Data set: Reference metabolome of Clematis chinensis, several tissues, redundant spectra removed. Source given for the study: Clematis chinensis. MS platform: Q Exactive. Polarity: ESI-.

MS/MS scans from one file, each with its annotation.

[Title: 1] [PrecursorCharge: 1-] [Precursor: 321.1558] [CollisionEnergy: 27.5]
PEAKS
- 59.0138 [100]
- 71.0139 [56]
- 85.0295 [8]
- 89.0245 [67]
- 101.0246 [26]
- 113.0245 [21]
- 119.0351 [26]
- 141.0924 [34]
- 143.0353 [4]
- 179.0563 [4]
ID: Main product ions: 89.0245 C3H5O3-, 59.0138 C2H3O2-. Ion C14H25O8-, likely [M-H]- of C14H26O8; structure open.

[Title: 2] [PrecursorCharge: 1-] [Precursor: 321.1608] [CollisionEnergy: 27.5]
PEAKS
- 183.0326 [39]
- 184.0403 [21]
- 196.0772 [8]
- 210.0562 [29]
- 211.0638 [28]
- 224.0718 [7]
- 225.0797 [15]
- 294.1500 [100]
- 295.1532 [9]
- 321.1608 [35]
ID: Ion C20H21N2O2-, likely [M-H]- of C20H22N2O2; structure open.

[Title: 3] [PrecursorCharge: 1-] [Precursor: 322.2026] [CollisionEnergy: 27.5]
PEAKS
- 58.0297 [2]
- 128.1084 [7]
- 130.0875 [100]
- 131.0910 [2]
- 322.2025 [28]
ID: Main product ions: 130.0875 C6H12NO2-, 128.1084 C7H14NO-. Ion C18H28NO4-, likely [M-H]- of C18H29NO4; structure open. Class: Carboxylic acids and derivatives.
Ranked candidates for C18H29NO4 [M-H]-: JA-L-Ile, CCC=CCC1C(=O)CCC1CC(=O)NC(C(=O)O)C(C)CC: 0.30 | CCC=CCC1C(=O)CCC1CC(=O)NC(CC(C)C)C(=O)O: 0.13 | none of these: 0.57

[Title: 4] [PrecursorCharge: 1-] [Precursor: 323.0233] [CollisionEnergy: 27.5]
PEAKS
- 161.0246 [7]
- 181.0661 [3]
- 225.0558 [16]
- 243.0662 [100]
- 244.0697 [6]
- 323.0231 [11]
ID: Fragments: 243.0662 C14H11O4-, 225.0558 C14H9O3-, 161.0246 C9H5O3-. Ion C14H11O7S-, likely [M-H]- of C14H12O7S; structure open.

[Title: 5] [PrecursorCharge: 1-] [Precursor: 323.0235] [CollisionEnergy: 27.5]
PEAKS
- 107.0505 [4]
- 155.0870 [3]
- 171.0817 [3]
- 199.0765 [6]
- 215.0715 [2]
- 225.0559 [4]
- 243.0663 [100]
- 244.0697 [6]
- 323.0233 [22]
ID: Fragment formulas: 243.0663 C14H11O4-, 225.0559 C14H9O3-, 199.0765 C13H11O2-. Ion C14H11O7S-, likely [M-H]- of C14H12O7S; structure open.

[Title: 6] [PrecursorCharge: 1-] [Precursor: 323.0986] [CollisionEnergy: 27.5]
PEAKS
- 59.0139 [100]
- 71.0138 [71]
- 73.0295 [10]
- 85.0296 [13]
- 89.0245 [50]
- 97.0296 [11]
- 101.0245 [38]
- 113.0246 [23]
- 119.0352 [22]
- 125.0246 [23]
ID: Peaks explained: 89.0245 C3H5O3-, 71.0138 C3H3O2-, 59.0139 C2H3O2-. Ion C12H19O10-, likely [M-H]- of C12H20O10; structure open.

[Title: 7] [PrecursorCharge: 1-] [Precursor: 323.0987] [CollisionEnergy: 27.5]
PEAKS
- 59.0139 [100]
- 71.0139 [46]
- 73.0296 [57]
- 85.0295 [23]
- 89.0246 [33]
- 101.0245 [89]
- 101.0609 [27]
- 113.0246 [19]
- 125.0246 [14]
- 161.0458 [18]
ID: Peaks explained: 101.0609 C5H9O2-, 101.0245 C4H5O3-, 89.0246 C3H5O3-, 73.0296 C3H5O2-, 71.0139 C3H3O2-, 59.0139 C2H3O2-. Ion C12H19O10-, likely [M-H]- of C12H20O10; structure open.

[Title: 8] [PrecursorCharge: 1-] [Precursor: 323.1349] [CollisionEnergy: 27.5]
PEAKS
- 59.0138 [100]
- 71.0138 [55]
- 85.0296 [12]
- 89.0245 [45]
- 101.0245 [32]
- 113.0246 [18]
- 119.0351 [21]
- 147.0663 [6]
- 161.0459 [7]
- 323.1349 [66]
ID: The ion is C13H23O9-.

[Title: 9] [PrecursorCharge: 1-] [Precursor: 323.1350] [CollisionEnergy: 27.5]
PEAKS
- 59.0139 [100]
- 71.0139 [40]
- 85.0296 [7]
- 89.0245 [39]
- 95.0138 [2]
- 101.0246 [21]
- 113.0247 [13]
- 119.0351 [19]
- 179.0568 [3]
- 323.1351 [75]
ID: Ion C13H23O9-, likely [M-H]- of C13H24O9; structure open.

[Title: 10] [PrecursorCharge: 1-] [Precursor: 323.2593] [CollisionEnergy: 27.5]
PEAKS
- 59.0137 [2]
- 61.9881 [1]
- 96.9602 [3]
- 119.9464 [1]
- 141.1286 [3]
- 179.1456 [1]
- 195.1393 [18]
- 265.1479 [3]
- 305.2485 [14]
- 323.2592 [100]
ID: Assigned ions: 305.2485 C20H33O2-, 195.1393 C12H19O2-, 141.1286 C9H17O-. The ion is C20H35O3-.

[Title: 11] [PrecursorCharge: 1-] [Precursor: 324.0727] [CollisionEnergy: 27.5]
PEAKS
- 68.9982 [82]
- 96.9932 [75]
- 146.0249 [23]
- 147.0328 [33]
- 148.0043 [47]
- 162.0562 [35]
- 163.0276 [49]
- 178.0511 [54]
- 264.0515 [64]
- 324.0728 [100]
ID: The ion is C14H14NO8-.

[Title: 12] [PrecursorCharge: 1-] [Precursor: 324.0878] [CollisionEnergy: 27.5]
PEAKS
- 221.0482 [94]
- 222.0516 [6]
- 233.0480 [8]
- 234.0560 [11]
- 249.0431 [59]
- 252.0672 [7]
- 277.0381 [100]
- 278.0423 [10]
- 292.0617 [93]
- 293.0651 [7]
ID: Ion C18H14NO5-, likely [M-H]- of C18H15NO5; structure open.

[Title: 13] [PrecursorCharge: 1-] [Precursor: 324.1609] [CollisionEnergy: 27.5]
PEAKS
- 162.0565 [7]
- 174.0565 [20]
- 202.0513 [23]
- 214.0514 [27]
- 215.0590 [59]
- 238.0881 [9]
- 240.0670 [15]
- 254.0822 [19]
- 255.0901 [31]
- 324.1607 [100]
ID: Fragment formulas: 254.0822 C15H12NO3-, 240.0670 C14H10NO3-, 238.0881 C15H12NO2-, 214.0514 C12H8NO3-, 202.0513 C11H8NO3-, 174.0565 C10H8NO2-. Ion C20H22NO3-, likely [M-H]- of C20H23NO3; structure open.

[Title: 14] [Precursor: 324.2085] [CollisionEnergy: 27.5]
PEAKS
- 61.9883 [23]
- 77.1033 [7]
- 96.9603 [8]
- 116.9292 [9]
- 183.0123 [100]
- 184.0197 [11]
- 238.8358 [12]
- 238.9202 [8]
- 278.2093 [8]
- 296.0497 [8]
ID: Unassigned.

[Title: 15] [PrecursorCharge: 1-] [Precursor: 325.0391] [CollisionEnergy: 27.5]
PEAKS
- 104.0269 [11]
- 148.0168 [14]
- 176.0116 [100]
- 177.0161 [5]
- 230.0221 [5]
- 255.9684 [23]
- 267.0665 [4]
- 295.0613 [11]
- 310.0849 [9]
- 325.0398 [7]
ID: Ion C14H13O7S-, likely [M-H]- of C14H14O7S; structure open.

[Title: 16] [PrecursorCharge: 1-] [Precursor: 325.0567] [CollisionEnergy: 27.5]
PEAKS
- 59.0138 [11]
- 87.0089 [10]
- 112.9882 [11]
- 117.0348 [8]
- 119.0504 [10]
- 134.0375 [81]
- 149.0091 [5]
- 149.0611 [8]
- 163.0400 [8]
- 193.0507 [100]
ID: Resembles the [M-H]- spectrum of feruloyl malate (COc1cc(C=CC(=O)OC(CC(=O)O)C(=O)O)ccc1O, m/z 309.0616); the precursor differs by +O. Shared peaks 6, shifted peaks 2. Ion C14H13O9-, neutral C14H14O9. Likely change: an extra oxygen (hydroxylated or oxidized form). The scaffold is a hypothesis.

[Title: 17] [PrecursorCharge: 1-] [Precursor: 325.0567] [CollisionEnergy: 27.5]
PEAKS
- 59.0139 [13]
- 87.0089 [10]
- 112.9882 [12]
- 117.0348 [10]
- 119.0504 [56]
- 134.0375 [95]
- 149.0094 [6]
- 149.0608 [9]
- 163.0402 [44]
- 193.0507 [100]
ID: Ion C14H13O9-, likely [M-H]- of C14H14O9; structure open. Class: Cinnamic acids and derivatives.
Ranked candidates for C14H14O9 [M-H]-: Fertaric acid, COc1cc(C=CC(=O)OC(C(=O)O)C(O)C(=O)O)ccc1O: 0.49 | COc1cc(C=CC(=O)OC(=O)C(O)C(O)C(=O)O)ccc1O: 0.05 | none of these: 0.46

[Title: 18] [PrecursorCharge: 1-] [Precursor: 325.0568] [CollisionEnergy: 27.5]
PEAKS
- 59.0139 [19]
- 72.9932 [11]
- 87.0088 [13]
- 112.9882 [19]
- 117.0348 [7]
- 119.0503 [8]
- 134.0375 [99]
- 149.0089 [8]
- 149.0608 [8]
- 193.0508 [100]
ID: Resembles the [M-H]- spectrum of feruloyl malate (COc1cc(C=CC(=O)OC(CC(=O)O)C(=O)O)ccc1O, m/z 309.0616); the precursor differs by +O. (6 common, 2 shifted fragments) Formula C14H14O9, [M-H]-. The formula is firmer than the structure.

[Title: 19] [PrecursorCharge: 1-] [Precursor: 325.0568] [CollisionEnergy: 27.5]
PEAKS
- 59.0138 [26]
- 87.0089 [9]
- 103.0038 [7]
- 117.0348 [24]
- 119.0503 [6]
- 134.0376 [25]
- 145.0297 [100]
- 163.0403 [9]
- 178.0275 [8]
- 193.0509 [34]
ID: Ion C14H13O9-, likely [M-H]- of C14H14O9; structure open. Class: Cinnamic acids and derivatives.
Ranked candidates for C14H14O9 [M-H]-: Fertaric acid, COc1cc(C=CC(=O)OC(C(=O)O)C(O)C(=O)O)ccc1O: 0.49 | COc1cc(C=CC(=O)OC(=O)C(O)C(O)C(=O)O)ccc1O: 0.05 | none of these: 0.46

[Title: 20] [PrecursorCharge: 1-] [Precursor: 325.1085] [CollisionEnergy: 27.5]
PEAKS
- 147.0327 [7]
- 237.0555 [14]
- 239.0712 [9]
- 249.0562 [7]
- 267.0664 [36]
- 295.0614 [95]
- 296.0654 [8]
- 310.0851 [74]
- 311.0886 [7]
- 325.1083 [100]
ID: Fragments: 295.0614 C17H11O5-, 267.0664 C16H11O4-, 249.0562 C16H9O3-, 239.0712 C15H11O3-, 237.0555 C15H9O3-. Ion C19H17O5-, likely [M-H]- of C19H18O5; structure open.

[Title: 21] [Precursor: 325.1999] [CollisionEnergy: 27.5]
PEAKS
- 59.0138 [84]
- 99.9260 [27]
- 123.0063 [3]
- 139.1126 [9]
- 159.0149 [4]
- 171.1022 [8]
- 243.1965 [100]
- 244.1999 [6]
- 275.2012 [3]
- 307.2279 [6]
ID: No annotation.

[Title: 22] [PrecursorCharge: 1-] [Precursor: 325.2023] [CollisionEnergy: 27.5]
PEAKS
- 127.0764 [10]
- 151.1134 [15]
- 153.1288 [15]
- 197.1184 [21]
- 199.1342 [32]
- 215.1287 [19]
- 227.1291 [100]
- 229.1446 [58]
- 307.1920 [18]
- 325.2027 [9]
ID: Ion C18H29O5-, likely [M-H]- of C18H30O5; structure open. Class: Fatty Acyls.

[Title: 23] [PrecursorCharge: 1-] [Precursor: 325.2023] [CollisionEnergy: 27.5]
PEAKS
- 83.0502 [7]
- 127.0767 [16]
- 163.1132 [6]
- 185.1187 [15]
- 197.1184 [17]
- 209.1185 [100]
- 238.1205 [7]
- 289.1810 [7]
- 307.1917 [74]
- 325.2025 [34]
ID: Ion C18H29O5-, likely [M-H]- of C18H30O5; structure open.

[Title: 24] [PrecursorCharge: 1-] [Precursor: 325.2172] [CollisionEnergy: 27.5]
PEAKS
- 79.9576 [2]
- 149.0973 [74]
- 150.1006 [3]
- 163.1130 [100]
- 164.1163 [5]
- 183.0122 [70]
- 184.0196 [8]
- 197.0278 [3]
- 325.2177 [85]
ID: Main product ions: 163.1130 C11H15O-, 149.0973 C10H13O-. Ion C22H29O2-, likely [M-H]- of C22H30O2; structure open.
Ranked candidates for C22H30O2 [M-H]-: Cc1cc(Cc2cc(C)cc(C(C)(C)C)c2O)c(O)c(C(C)C)c1: 0.19 | Cc1cc(Cc2cccc(C(C)(C)C)c2O)c(O)c(C(C)(C)C)c1: 0.05 | Cc1cc(Cc2cc(C(C)(C)C)ccc2O)c(O)c(C(C)(C)C)c1: 0.04 | Cc1cc(O)c(C(C)C)cc1Cc1cc(C(C)(C)C)c(O)cc1C: 0.03 | Cc1cc(C(C)(C)C)cc(Cc2cc(C(C)(C)C)ccc2O)c1O (in silico): 0.03 | none of these: 0.66

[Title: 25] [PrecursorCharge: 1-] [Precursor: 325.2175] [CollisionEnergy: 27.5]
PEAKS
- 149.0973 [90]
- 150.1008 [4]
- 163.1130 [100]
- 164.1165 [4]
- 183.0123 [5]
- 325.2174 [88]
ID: Ion C22H29O2-, likely [M-H]- of C22H30O2; structure open.
Ranked candidates for C22H30O2 [M-H]-: Cc1cc(Cc2cc(C)cc(C(C)(C)C)c2O)c(O)c(C(C)C)c1: 0.19 | Cc1cc(Cc2cccc(C(C)(C)C)c2O)c(O)c(C(C)(C)C)c1: 0.05 | Cc1cc(Cc2cc(C(C)(C)C)ccc2O)c(O)c(C(C)(C)C)c1: 0.04 | Cc1cc(O)c(C(C)C)cc1Cc1cc(C(C)(C)C)c(O)cc1C: 0.03 | Cc1cc(C(C)(C)C)cc(Cc2cc(C(C)(C)C)ccc2O)c1O (in silico): 0.03 | none of these: 0.66

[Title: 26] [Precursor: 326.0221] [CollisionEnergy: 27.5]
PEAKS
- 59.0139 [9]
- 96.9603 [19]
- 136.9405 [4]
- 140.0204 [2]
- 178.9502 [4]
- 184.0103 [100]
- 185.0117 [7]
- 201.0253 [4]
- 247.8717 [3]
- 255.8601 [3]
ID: Unknown.

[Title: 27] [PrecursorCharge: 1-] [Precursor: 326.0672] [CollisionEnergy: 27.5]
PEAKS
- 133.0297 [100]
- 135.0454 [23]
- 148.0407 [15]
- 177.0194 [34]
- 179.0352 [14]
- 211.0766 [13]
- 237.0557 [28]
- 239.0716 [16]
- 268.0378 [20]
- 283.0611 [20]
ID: Ion C17H12NO6-, likely [M-H]- of C17H13NO6; structure open.

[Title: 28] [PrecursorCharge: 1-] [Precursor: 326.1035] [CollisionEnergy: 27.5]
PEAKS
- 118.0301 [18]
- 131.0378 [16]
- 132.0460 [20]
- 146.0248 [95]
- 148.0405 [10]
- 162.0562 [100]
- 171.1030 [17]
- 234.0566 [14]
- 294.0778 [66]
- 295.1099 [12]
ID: Assigned ions: 294.0778 C17H12NO4-, 234.0566 C15H8NO2-, 162.0562 C9H8NO2-, 148.0405 C8H6NO2-, 132.0460 C8H6NO-, 118.0301 C7H4NO-. Ion C18H16NO5-, likely [M-H]- of C18H17NO5; structure open.

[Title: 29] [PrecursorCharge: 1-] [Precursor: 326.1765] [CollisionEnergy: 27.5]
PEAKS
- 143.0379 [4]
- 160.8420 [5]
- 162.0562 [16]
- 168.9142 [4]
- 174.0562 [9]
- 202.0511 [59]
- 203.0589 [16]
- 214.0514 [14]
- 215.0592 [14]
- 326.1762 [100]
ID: Ion C20H24NO3-, likely [M-H]- of C20H25NO3; structure open.

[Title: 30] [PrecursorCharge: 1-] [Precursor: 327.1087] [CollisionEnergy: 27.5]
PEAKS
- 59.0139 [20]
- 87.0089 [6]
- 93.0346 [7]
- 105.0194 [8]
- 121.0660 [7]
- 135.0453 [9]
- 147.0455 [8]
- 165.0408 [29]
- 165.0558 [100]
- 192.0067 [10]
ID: Ion C15H19O8-, likely [M-H]- of C15H20O8; structure open.
